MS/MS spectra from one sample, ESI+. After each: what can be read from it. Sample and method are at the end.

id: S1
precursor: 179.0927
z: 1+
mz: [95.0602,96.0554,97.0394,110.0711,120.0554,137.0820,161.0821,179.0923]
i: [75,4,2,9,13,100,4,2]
The ion is C8H11N4O+. Observed at 420 s.
Peak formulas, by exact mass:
95.0602 C5H7N2+ (loss of C3H4N2O)
96.0554 C4H6N3+ (loss of C4H5NO)
110.0711 C5H8N3+ (loss of C3H3NO)
120.0554 C6H6N3+ (loss of C2H5NO)
137.0820 C6H9N4+ (loss of C2H2O)
161.0821 C8H9N4+ (loss of H2O)
179.0923 precursor

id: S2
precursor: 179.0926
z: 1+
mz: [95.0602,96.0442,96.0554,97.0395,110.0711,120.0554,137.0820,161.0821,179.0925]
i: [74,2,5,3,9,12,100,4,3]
The ion is C8H11N4O+. Observed at 423 s.
Peak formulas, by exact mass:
95.0602 C5H7N2+ (loss of C3H4N2O)
96.0554 C4H6N3+ (loss of C4H5NO)
110.0711 C5H8N3+ (loss of C3H3NO)
120.0554 C6H6N3+ (loss of C2H5NO)
137.0820 C6H9N4+ (loss of C2H2O)
161.0821 C8H9N4+ (loss of H2O)
179.0925 precursor

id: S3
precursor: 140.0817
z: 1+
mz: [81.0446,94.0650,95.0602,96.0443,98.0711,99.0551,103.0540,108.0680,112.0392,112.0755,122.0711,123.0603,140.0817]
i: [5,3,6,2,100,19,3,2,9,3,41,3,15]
Likely formula C6H9N3O ([M+H]+, ion C6H10N3O+). Likely class: Organonitrogen compounds. Observed at 420 s.
Candidates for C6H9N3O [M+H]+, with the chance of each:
21% N-(2-methylpyrazol-3-yl)acetamide, CC(=O)Nc1ccnn1C
6% 4-Amino-5-hydroxymethyl-2-methylpyrimidine, Cc1ncc(CO)c(=N)[nH]1
73% not listed
Peak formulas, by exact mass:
81.0446 C4H5N2+ (loss of C2H5NO)
95.0602 C5H7N2+ (loss of CH3NO)
98.0711 C4H8N3+ (loss of C2H2O)
99.0551 C4H7N2O+ (loss of C2H3N)
122.0711 C6H8N3+ (loss of H2O)
140.0817 precursor

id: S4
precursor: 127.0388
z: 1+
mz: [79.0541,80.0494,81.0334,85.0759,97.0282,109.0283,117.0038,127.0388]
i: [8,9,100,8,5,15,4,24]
The ion is C6H7O3+. Observed at 418 s.
Peak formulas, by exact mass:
81.0334 C5H5O+ (loss of CH2O2)
97.0282 C5H5O2+ (loss of CH2O)
109.0283 C6H5O2+ (loss of H2O)
127.0388 precursor

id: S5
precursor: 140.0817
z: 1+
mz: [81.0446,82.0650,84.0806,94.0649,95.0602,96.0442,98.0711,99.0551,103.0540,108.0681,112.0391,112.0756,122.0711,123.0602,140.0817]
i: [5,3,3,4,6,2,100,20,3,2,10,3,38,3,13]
Likely formula C6H9N3O ([M+H]+, ion C6H10N3O+). Likely class: Organonitrogen compounds. Observed at 416 s.
Candidates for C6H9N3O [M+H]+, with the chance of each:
21% N-(2-methylpyrazol-3-yl)acetamide, CC(=O)Nc1ccnn1C
6% 4-Amino-5-hydroxymethyl-2-methylpyrimidine, Cc1ncc(CO)c(=N)[nH]1
73% not listed
Peak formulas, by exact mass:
81.0446 C4H5N2+ (loss of C2H5NO)
95.0602 C5H7N2+ (loss of CH3NO)
98.0711 C4H8N3+ (loss of C2H2O)
99.0551 C4H7N2O+ (loss of C2H3N)
122.0711 C6H8N3+ (loss of H2O)
140.0817 precursor

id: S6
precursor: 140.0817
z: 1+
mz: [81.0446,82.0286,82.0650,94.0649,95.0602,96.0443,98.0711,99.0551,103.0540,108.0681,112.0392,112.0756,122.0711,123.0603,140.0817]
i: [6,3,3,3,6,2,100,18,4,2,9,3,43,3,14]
Likely formula C6H9N3O ([M+H]+, ion C6H10N3O+). Likely class: Organonitrogen compounds. Observed at 425 s.
Candidates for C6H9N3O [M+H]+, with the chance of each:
21% N-(2-methylpyrazol-3-yl)acetamide, CC(=O)Nc1ccnn1C
6% 4-Amino-5-hydroxymethyl-2-methylpyrimidine, Cc1ncc(CO)c(=N)[nH]1
73% not listed
Peak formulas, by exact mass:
81.0446 C4H5N2+ (loss of C2H5NO)
95.0602 C5H7N2+ (loss of CH3NO)
98.0711 C4H8N3+ (loss of C2H2O)
99.0551 C4H7N2O+ (loss of C2H3N)
122.0711 C6H8N3+ (loss of H2O)
140.0817 precursor

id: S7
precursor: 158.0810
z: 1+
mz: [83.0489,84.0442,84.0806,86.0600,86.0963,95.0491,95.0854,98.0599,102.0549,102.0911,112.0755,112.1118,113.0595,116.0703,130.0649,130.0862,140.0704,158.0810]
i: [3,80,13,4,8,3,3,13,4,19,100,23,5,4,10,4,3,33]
The ion is C7H12NO3+. Likely class: Carboxylic acids and derivatives. Observed at 426 s.
Candidates, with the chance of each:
10% 2-(ethylamino)pentanedioic acid, CCNC(CCC(=O)O)C(=O)O as [M+H-H2O]+
6% 1-ethyl-5-oxopyrrolidine-2-carboxylic acid, CCN1C(=O)CCC1C(=O)O as [M+H]+
84% not listed
Peak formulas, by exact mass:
84.0442 C4H6NO+ (loss of C3H6O2)
84.0806 C5H10N+ (loss of C2H2O3)
86.0963 C5H12N+ (loss of C2O3)
98.0599 C5H8NO+ (loss of C2H4O2)
102.0549 C4H8NO2+ (loss of C3H4O)
102.0911 C5H12NO+ (loss of C2O2)
112.0755 C6H10NO+ (loss of CH2O2)
113.0595 C6H9O2+ (loss of CH3NO)
116.0703 C5H10NO2+ (loss of C2H2O)
130.0862 C6H12NO2+ (loss of CO)
158.0810 precursor

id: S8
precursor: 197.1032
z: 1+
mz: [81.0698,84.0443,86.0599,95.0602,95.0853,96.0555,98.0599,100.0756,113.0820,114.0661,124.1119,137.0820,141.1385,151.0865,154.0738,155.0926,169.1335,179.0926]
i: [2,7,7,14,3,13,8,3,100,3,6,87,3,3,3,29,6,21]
Likely formula C8H12N4O2 ([M+H]+, ion C8H13N4O2+). Observed at 411 s.
Peak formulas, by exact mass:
84.0443 C4H6NO+
86.0599 C4H8NO+
95.0602 C5H7N2+
96.0555 C4H6N3+
98.0599 C5H8NO+ (loss of C3H5N3O)
113.0820 C4H9N4+ (loss of C4H4O2)
137.0820 C6H9N4+ (loss of C2H4O2)
155.0926 C6H11N4O+ (loss of C2H2O)
179.0926 C8H11N4O+ (loss of H2O)

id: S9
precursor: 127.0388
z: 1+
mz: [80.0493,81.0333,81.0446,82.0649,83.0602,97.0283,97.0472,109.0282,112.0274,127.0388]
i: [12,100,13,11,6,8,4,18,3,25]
The ion is C6H7O3+. Observed at 426 s.
Peak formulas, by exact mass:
81.0333 C5H5O+ (loss of CH2O2)
97.0283 C5H5O2+ (loss of CH2O)
109.0282 C6H5O2+ (loss of H2O)
127.0388 precursor

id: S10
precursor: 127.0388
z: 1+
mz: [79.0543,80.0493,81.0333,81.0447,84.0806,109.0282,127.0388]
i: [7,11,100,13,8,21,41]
The ion is C6H7O3+. Observed at 422 s.
Peak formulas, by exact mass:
81.0333 C5H5O+ (loss of CH2O2)
109.0282 C6H5O2+ (loss of H2O)
127.0388 precursor

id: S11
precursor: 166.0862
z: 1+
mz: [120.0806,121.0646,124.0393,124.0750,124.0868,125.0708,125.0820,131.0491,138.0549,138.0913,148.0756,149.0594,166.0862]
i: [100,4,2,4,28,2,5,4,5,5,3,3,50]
Likely formula C9H11NO2 ([M+H]+, ion C9H12NO2+). Observed at 423 s.
Candidates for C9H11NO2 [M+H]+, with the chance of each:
18% Phenylalanine, NC(Cc1ccccc1)C(=O)O
82% not listed
Peak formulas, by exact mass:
120.0806 C8H10N+ (loss of CH2O2)
124.0750 C7H10NO+ (loss of C2H2O)
138.0549 C7H8NO2+ (loss of C2H4)
138.0913 C8H12NO+ (loss of CO)
166.0862 precursor

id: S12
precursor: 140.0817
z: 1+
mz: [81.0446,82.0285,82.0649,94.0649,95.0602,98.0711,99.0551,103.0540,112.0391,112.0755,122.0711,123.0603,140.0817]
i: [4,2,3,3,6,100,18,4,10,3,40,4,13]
Likely formula C6H9N3O ([M+H]+, ion C6H10N3O+). Likely class: Organonitrogen compounds. Observed at 412 s.
Candidates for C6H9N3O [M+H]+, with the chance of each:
21% N-(2-methylpyrazol-3-yl)acetamide, CC(=O)Nc1ccnn1C
6% 4-Amino-5-hydroxymethyl-2-methylpyrimidine, Cc1ncc(CO)c(=N)[nH]1
73% not listed
Peak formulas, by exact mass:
81.0446 C4H5N2+ (loss of C2H5NO)
95.0602 C5H7N2+ (loss of CH3NO)
98.0711 C4H8N3+ (loss of C2H2O)
99.0551 C4H7N2O+ (loss of C2H3N)
122.0711 C6H8N3+ (loss of H2O)
140.0817 precursor

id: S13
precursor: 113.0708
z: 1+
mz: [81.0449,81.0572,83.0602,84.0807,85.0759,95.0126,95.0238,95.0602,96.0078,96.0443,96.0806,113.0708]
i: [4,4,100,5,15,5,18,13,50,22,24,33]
The ion is C5H9N2O+. Observed at 412 s.
Peak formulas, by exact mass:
83.0602 C4H7N2+ (loss of CH2O)
85.0759 C4H9N2+ (loss of CO)
95.0602 C5H7N2+ (loss of H2O)
96.0443 C5H6NO+ (loss of NH3)
113.0708 precursor

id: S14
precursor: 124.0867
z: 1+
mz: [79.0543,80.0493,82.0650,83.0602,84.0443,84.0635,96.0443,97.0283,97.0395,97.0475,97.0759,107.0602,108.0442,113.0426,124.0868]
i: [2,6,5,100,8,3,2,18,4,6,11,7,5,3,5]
The ion is C6H10N3+. Observed at 420 s.
Peak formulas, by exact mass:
80.0493 C5H6N+ (loss of CH4N2)
82.0650 C5H8N+ (loss of CH2N2)
83.0602 C4H7N2+ (loss of C2H3N)
97.0759 C5H9N2+ (loss of HCN)
107.0602 C6H7N2+ (loss of NH3)
124.0868 precursor

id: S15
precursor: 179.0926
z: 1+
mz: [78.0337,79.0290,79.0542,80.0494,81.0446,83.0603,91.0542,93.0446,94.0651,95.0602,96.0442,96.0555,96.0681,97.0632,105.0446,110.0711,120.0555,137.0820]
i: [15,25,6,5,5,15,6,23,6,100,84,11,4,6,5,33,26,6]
Likely formula C8H10N4O ([M+H]+, ion C8H11N4O+). Observed at 412 s.
Peak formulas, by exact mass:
78.0337 C5H4N+
79.0290 C4H3N2+
79.0542 C6H7+
80.0494 C5H6N+ (loss of C3H5N3O)
81.0446 C4H5N2+ (loss of C4H6N2O)
83.0603 C4H7N2+ (loss of C4H4N2O)
93.0446 C5H5N2+ (loss of C3H6N2O)
94.0651 C6H8N+ (loss of C2H3N3O)
95.0602 C5H7N2+ (loss of C3H4N2O)
96.0442 C5H6NO+ (loss of C3H5N3)
96.0555 C4H6N3+ (loss of C4H5NO)
105.0446 C6H5N2+ (loss of C2H6N2O)
110.0711 C5H8N3+ (loss of C3H3NO)
120.0555 C6H6N3+ (loss of C2H5NO)
137.0820 C6H9N4+ (loss of C2H2O)

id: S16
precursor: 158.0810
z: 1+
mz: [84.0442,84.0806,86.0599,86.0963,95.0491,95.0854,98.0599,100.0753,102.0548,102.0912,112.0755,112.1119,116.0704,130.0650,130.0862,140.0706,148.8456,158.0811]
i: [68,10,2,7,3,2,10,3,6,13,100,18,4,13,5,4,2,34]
The ion is C7H12NO3+. Likely class: Carboxylic acids and derivatives. Observed at 421 s.
Candidates, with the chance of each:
10% 2-(ethylamino)pentanedioic acid, CCNC(CCC(=O)O)C(=O)O as [M+H-H2O]+
6% 1-ethyl-5-oxopyrrolidine-2-carboxylic acid, CCN1C(=O)CCC1C(=O)O as [M+H]+
84% not listed
Peak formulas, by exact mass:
84.0442 C4H6NO+ (loss of C3H6O2)
84.0806 C5H10N+ (loss of C2H2O3)
86.0963 C5H12N+ (loss of C2O3)
98.0599 C5H8NO+ (loss of C2H4O2)
102.0548 C4H8NO2+ (loss of C3H4O)
102.0912 C5H12NO+ (loss of C2O2)
112.0755 C6H10NO+ (loss of CH2O2)
116.0704 C5H10NO2+ (loss of C2H2O)
130.0862 C6H12NO2+ (loss of CO)
158.0811 precursor

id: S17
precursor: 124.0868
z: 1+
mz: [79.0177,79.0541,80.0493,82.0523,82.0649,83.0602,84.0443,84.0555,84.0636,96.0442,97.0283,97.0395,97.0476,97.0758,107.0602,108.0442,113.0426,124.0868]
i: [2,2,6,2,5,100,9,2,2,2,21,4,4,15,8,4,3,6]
The ion is C6H10N3+. Observed at 415 s.
Peak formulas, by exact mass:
80.0493 C5H6N+ (loss of CH4N2)
82.0649 C5H8N+ (loss of CH2N2)
83.0602 C4H7N2+ (loss of C2H3N)
97.0758 C5H9N2+ (loss of HCN)
107.0602 C6H7N2+ (loss of NH3)
124.0868 precursor

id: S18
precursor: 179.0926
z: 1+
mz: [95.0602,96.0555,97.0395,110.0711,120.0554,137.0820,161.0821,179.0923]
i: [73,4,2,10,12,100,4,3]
The ion is C8H11N4O+. Observed at 416 s.
Peak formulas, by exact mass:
95.0602 C5H7N2+ (loss of C3H4N2O)
96.0555 C4H6N3+ (loss of C4H5NO)
110.0711 C5H8N3+ (loss of C3H3NO)
120.0554 C6H6N3+ (loss of C2H5NO)
137.0820 C6H9N4+ (loss of C2H2O)
161.0821 C8H9N4+ (loss of H2O)
179.0923 precursor

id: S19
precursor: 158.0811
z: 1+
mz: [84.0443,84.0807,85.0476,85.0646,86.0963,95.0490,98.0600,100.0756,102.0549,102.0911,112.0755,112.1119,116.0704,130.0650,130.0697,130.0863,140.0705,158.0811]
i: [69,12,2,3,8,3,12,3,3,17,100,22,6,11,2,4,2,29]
The ion is C7H12NO3+. Likely class: Carboxylic acids and derivatives. Observed at 415 s.
Candidates, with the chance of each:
10% 2-(ethylamino)pentanedioic acid, CCNC(CCC(=O)O)C(=O)O as [M+H-H2O]+
6% 1-ethyl-5-oxopyrrolidine-2-carboxylic acid, CCN1C(=O)CCC1C(=O)O as [M+H]+
84% not listed
Peak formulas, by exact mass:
84.0443 C4H6NO+ (loss of C3H6O2)
84.0807 C5H10N+ (loss of C2H2O3)
86.0963 C5H12N+ (loss of C2O3)
98.0600 C5H8NO+ (loss of C2H4O2)
102.0911 C5H12NO+ (loss of C2O2)
112.0755 C6H10NO+ (loss of CH2O2)
116.0704 C5H10NO2+ (loss of C2H2O)
130.0863 C6H12NO2+ (loss of CO)
158.0811 precursor

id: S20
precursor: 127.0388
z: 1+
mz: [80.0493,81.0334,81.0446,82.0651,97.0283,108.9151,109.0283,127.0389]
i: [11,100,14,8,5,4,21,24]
The ion is C6H7O3+. Observed at 415 s.
Peak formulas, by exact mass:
81.0334 C5H5O+ (loss of CH2O2)
97.0283 C5H5O2+ (loss of CH2O)
109.0283 C6H5O2+ (loss of H2O)
127.0389 precursor

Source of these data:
Mass spectrometer: Orbitrap Fusion
Method: positive mode, Orbitrap Fusion
Material: globomycin standard
Run type: standard
Project: Globomycin standard mass spectrums positive and negative mode MS and MS/MS
Tags: Globomycin standard
